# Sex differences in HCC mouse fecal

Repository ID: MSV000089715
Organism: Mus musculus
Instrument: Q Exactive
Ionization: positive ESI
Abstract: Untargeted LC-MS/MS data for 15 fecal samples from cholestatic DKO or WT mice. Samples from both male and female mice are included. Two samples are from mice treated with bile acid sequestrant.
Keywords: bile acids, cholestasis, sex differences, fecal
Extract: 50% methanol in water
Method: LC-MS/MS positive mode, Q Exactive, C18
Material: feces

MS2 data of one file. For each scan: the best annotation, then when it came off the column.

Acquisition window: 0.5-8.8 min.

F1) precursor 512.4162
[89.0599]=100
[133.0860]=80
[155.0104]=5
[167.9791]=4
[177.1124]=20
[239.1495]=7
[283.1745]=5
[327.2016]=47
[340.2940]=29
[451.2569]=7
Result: Peaks explained: 133.0860 C6H13O3+, 89.0599 C4H9O2+. Likely formula C26H54O8 ([M+NH4]+, ion C26H58NO8+). Class: Organooxygen compounds. Retention time: 6.76 min.
Possible structures for C26H54O8 [M+NH4]+ (probability): Dodecylheptaglycol, CCCCCCCCCCCCOCCOCCOCCOCCOCCOCCOCCO: 0.30; CCCCCCCCCCC(C)OCCOCCOCCOCCOCCOCCOCCO (in silico): 0.05; other: 0.65

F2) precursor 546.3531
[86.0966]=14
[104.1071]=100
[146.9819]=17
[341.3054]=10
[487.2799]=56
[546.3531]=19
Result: Losses: C3H9N (trimethylamine) to 487.2799. Characteristic ions: 104.1071 choline. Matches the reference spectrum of LPC 18:0: C26H54NO7P, ion [M+Na]+. Compound class: lysophosphatidylcholine. Retention time: 6.82 min.

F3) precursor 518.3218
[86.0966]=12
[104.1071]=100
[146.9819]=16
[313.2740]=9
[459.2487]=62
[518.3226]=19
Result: Fragments: 459.2487 C21H41NaO7P+, 146.9819 C2H5NaO4P+, 104.1071 C5H14NO+, 86.0966 C5H12N+. [M+Na]+ of LPC 16:0, C24H50NO7P; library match, given at the level the spectrum supports. Belongs to lysophosphatidylcholine. Retention time: 5.98 min.

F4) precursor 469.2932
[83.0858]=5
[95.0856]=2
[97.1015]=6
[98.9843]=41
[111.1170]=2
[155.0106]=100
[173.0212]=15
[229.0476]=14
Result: Peaks explained: 155.0106 C3H8O5P+, 98.9843 H4O4P+. Lipid LPG O-16:1 (C22H45O8P, [M+H]+); chains and positions are not fixed. Retention time: 6.74 min.

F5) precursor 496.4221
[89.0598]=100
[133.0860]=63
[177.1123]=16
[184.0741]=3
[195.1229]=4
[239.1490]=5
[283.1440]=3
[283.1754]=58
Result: Fragments: 283.1754 C12H27O7+, 239.1490 C10H23O6+, 195.1229 C8H19O5+. Likely formula C26H54O7 ([M+NH4]+, ion C26H58NO7+). Class: Organooxygen compounds. Retention time: 7.42 min.
Possible structures for C26H54O7 [M+NH4]+ (probability): 3,6,9,12,15,18-Hexaoxadotriacontan-1-ol, CCCCCCCCCCCCCCOCCOCCOCCOCCOCCOCCO: 0.30; CCCCCCCCCCCCC(C)OCCOCCOCCOCCOCCOCCO (in silico): 0.07; other: 0.63

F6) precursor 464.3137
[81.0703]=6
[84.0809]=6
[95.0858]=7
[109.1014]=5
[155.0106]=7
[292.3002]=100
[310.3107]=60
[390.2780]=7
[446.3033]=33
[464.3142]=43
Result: Fragment formulas: 310.3107 C20H40NO+, 292.3002 C20H38N+. Likely formula C23H46NO6P ([M+H]+, ion C23H47NO6P+). Retention time: 6.16 min.
Possible structures for C23H46NO6P [M+H]+ (probability): CCCCCC=CCC=CCCCCCCCCNCCOP(=O)(O)OCC(O)CO (in silico): 0.13; other: 0.87

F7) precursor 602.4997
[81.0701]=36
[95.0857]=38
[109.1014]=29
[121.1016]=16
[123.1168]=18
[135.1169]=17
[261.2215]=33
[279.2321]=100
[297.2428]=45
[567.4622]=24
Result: Fragment formulas: 297.2428 C18H33O3+, 279.2321 C18H31O2+, 95.0857 C7H11+, 81.0701 C6H9+. The ion is C34H68NO7+. Retention time: 7.18 min.

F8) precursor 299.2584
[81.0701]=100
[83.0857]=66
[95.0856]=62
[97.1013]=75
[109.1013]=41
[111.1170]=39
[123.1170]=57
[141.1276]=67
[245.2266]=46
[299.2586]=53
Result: Peaks explained: 141.1276 C9H17O+, 97.1013 C7H13+, 81.0701 C6H9+. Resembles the [M+H]+ spectrum of FA 18:2 (m/z 281.2475); the precursor differs by +H2O. 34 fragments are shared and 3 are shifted. Ion formula C18H35O3+. Probably water added: a hydrated form, or a less dehydrated ion of the same compound; the site is not known. Treat the relationship as a lead only. Retention time: 7.03 min.

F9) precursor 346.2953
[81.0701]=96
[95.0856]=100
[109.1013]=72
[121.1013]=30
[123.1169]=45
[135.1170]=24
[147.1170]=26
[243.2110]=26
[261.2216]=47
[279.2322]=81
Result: Likely formula C19H36O4 ([M+NH4]+, ion C19H40NO4+). Retention time: 6.05 min.

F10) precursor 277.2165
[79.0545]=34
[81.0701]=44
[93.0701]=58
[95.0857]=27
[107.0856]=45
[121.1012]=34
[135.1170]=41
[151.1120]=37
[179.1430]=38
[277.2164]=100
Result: Peaks explained: 179.1430 C12H19O+, 151.1120 C10H15O+, 135.1170 C10H15+, 107.0856 C8H11+, 93.0701 C7H9+, 81.0701 C6H9+. The ion is C18H29O2+. Retention time: 6.38 min.

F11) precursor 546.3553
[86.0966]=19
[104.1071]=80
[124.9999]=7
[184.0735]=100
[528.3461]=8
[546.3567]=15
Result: Assigned ions: 184.0735 C5H15NO4P+, 104.1071 C5H14NO+, 86.0966 C5H12N+. LPC 20:3, C28H52NO7P, [M+H]+; lysophosphatidylcholine by its class-specific fragments. Retention time: 5.94 min.

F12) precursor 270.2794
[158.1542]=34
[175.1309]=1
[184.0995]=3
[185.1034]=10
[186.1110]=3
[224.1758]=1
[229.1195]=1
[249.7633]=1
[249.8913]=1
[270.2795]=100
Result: The ion is C17H36NO+. Retention time: 7.46 min.

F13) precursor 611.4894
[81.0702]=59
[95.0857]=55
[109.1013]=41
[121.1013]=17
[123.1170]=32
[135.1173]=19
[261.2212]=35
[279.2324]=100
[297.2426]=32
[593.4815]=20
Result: Fragment formulas: 279.2324 C18H31O2+, 261.2212 C18H29O+, 123.1170 C9H15+, 109.1013 C8H13+, 95.0857 C7H11+, 81.0702 C6H9+. Ion formula probably C36H67O7+. Retention time: 7.40 min.
Possible structures for C36H68O8 [M+H-H2O]+ (probability): CCCCCC=CCC(O)C(O)CCCCCCCC(=O)OC(CCCCCCCC(=O)O)C(O)CCCCCCCCO (in silico): 0.07; CCCCCC=CCC(O)C(O)CCCCCCCC(=O)OC(CCCCCCCC(=O)O)C(O)CC(O)CCCCCC (in silico): 0.06; other: 0.87

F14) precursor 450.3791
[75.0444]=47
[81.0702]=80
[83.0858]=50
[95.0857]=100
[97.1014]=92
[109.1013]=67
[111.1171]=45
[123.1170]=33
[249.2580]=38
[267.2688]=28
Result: Fragment formulas: 97.1014 C7H13+, 95.0857 C7H11+. Likely formula C24H48O6 ([M+NH4]+, ion C24H52NO6+). Retention time: 6.78 min.

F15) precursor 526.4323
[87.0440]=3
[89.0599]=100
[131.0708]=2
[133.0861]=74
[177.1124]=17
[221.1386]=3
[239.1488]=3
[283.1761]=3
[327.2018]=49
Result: Likely formula C27H56O8 ([M+NH4]+, ion C27H60NO8+). Class: Organooxygen compounds. Retention time: 7.14 min.
Possible structures for C27H56O8 [M+NH4]+ (probability): CCCCCCCCCCCCCOCCOCCOCCOCCOCCOCCOCCO: 0.19; CCCCCCCCCCCC(C)OCCOCCOCCOCCOCCOCCOCCO (in silico): 0.10; other: 0.71

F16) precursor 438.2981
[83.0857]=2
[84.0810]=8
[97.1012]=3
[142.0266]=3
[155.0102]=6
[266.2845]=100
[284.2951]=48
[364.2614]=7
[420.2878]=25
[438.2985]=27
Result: Losses: H2O (water) to 420.2878. C21H44NO6P, seen as [M+H]+: LPE O-16:1. Retention time: 5.97 min.

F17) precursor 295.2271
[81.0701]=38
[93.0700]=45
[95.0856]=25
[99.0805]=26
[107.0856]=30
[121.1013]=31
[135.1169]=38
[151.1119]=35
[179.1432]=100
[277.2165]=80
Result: Fragments: 277.2165 C18H29O2+, 179.1432 C12H19O+, 93.0700 C7H9+. Likely formula C18H30O3 ([M+H]+, ion C18H31O3+). Retention time: 6.37 min.

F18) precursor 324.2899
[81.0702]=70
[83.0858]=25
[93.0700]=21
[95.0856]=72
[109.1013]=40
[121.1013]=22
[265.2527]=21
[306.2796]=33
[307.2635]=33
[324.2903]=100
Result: Assigned ions: 306.2796 C20H36NO+, 109.1013 C8H13+, 95.0856 C7H11+, 81.0702 C6H9+. The ion is C20H38NO2+. Retention time: 6.84 min.

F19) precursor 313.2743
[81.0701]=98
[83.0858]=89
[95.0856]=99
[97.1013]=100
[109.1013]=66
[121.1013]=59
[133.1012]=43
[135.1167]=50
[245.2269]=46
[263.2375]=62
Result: Fragments: 263.2375 C18H31O+, 109.1013 C8H13+, 97.1013 C7H13+, 95.0856 C7H11+, 83.0858 C6H11+, 81.0701 C6H9+. The ion is C19H37O3+. Class: Fatty Acyls. Retention time: 7.30 min.

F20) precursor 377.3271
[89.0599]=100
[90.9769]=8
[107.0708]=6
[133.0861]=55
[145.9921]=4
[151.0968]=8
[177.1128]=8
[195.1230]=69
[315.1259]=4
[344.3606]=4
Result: Fragment formulas: 195.1230 C8H19O5+, 151.0968 C6H15O4+, 107.0708 C4H11O3+. Likely formula C21H44O5 ([M+H]+, ion C21H45O5+). Retention time: 7.21 min.
Possible structures for C21H44O5 [M+H]+ (probability): 2-[2-[2-(2-tridecoxyethoxy)ethoxy]ethoxy]ethanol, CCCCCCCCCCCCCOCCOCCOCCOCCO: 0.46; 2-[2-[2-[2-(11-methyldodecoxy)ethoxy]ethoxy]ethoxy]ethanol, CC(C)CCCCCCCCCCOCCOCCOCCOCCO: 0.03; other: 0.51

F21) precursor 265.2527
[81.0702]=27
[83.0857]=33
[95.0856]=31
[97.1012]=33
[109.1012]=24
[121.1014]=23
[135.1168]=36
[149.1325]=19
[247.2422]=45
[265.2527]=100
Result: Fragment formulas: 247.2422 C18H31+, 135.1168 C10H15+, 97.1012 C7H13+, 83.0857 C6H11+. The ion is C18H33O+. Retention time: 6.81 min.

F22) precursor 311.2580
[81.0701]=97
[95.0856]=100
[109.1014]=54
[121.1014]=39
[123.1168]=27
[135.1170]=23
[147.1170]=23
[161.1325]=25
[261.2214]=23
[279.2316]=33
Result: Fragment formulas: 95.0856 C7H11+, 81.0701 C6H9+. The ion is C19H35O3+. Retention time: 6.04 min.

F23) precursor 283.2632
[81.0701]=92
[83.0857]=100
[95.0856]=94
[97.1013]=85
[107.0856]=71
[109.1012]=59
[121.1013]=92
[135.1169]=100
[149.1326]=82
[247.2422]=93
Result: Main product ions: 247.2422 C18H31+, 135.1169 C10H15+, 121.1013 C9H13+, 95.0856 C7H11+, 83.0857 C6H11+, 81.0701 C6H9+. The ion is C18H35O2+. Retention time: 6.80 min.

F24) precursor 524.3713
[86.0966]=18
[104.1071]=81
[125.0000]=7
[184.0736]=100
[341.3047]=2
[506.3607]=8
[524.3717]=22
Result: Fragment formulas: 184.0736 C5H15NO4P+, 104.1071 C5H14NO+. [M+H]+ of LPC 18:0, C26H54NO7P (rule-based lipid annotation). Retention time: 6.86 min.

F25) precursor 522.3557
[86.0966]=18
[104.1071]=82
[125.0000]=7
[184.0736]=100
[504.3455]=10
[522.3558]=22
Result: Main product ions: 504.3455 C26H51NO6P+, 184.0736 C5H15NO4P+, 125.0000 C2H6O4P+, 104.1071 C5H14NO+, 86.0966 C5H12N+. LPC 18:1, C26H52NO7P, [M+H]+; lysophosphatidylcholine by its class-specific fragments. Retention time: 6.15 min.

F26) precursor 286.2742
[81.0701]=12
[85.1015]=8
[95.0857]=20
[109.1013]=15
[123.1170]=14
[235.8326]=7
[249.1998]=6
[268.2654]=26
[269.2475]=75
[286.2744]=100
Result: The ion is C17H36NO2+. Retention time: 6.57 min.

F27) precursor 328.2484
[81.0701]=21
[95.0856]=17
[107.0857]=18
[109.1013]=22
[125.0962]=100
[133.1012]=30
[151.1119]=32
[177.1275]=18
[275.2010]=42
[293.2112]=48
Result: Peaks explained: 293.2112 C18H29O3+, 125.0962 C8H13O+. The ion is C18H34NO4+. Retention time: 5.92 min.

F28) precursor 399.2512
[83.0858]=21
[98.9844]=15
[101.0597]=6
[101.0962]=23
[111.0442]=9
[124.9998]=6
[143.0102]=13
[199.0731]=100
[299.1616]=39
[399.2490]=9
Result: Main product ions: 299.1616 C12H28O6P+, 199.0731 C6H16O5P+. Formula C18H39O7P, ion [M+H]+. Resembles Tri(butoxyethyl)phosphate (CCCCOCCOP(=O)(OCCOCCCC)OCCOCCCC) but not peak for peak; possibly an isomer. Class: Organic phosphoric acids and derivatives. Retention time: 6.28 min.

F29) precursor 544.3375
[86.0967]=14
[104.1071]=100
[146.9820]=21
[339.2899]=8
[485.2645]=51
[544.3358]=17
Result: Losses: C3H9N (trimethylamine) to 485.2645. Characteristic ions: 104.1071 choline. LPC 18:1, C26H52NO7P, [M+Na]+ (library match). Compound class: lysophosphatidylcholine. Retention time: 6.11 min.

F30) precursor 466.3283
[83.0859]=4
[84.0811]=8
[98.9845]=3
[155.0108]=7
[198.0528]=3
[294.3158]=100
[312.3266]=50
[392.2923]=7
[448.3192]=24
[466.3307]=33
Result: Assigned ions: 312.3266 C20H42NO+, 294.3158 C20H40N+. Likely formula C23H48NO6P ([M+H]+, ion C23H49NO6P+). Class: Glycerophospholipids. Retention time: 6.83 min.

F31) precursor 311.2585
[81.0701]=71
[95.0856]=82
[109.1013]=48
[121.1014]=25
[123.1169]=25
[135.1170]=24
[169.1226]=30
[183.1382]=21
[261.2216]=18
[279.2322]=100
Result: Fragments: 279.2322 C18H31O2+, 123.1169 C9H15+, 121.1014 C9H13+, 109.1013 C8H13+, 95.0856 C7H11+, 81.0701 C6H9+. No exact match. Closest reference: FA 18:2;O ([M+H]+ 297.2424), shifted by +14.0157 (+CH2). (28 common, 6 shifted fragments) So [M+H]+ of C19H34O3. The formula is firmer than the structure. Retention time: 7.43 min.

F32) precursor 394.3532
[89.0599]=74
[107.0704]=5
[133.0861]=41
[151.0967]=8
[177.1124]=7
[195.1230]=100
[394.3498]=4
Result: Main product ions: 195.1230 C8H19O5+, 151.0967 C6H15O4+. Likely formula C21H44O5 ([M+NH4]+, ion C21H48NO5+). Class: Organooxygen compounds. Retention time: 7.26 min.
Possible structures for C21H44O5 [M+NH4]+ (probability): 2-[2-[2-(2-tridecoxyethoxy)ethoxy]ethoxy]ethanol, CCCCCCCCCCCCCOCCOCCOCCOCCO: 0.13; 2-[2-[2-(2-tridecan-7-yloxyethoxy)ethoxy]ethoxy]ethanol, CCCCCCC(CCCCCC)OCCOCCOCCOCCO: 0.06; CCCCCCCCCCCC(C)OCCOCCOCCOCCO (in silico): 0.04; other: 0.77

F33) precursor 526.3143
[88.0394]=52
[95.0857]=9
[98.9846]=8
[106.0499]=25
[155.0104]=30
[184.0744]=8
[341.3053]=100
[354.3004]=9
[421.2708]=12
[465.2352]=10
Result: Main product ions: 421.2708 C21H42O6P+, 341.3053 C21H41O3+, 155.0104 C3H8O5P+, 106.0499 C3H8NO3+. Tentative: LPS 18:0 (C24H48NO9P, [M+H]+). Retention time: 6.65 min.

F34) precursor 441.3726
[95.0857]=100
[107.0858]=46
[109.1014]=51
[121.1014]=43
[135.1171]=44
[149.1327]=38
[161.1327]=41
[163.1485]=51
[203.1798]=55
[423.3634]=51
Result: Assigned ions: 203.1798 C15H23+, 95.0857 C7H11+. The ion is C30H49O2+. Class: Prenol lipids. Retention time: 7.16 min.

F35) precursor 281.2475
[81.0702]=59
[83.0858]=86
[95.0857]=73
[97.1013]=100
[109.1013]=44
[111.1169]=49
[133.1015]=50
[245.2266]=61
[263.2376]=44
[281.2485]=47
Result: Main product ions: 97.1013 C7H13+, 95.0857 C7H11+, 83.0858 C6H11+. Likely formula C18H32O2 ([M+H]+, ion C18H33O2+). Class: Fatty Acyls. Retention time: 6.27 min.

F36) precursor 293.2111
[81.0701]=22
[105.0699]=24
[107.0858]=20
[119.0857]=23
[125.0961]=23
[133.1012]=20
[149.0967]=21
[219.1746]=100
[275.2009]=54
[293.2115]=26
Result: Fragments: 275.2009 C18H27O2+, 219.1746 C15H23O+, 105.0699 C8H9+. The ion is C18H29O3+. Retention time: 5.97 min.
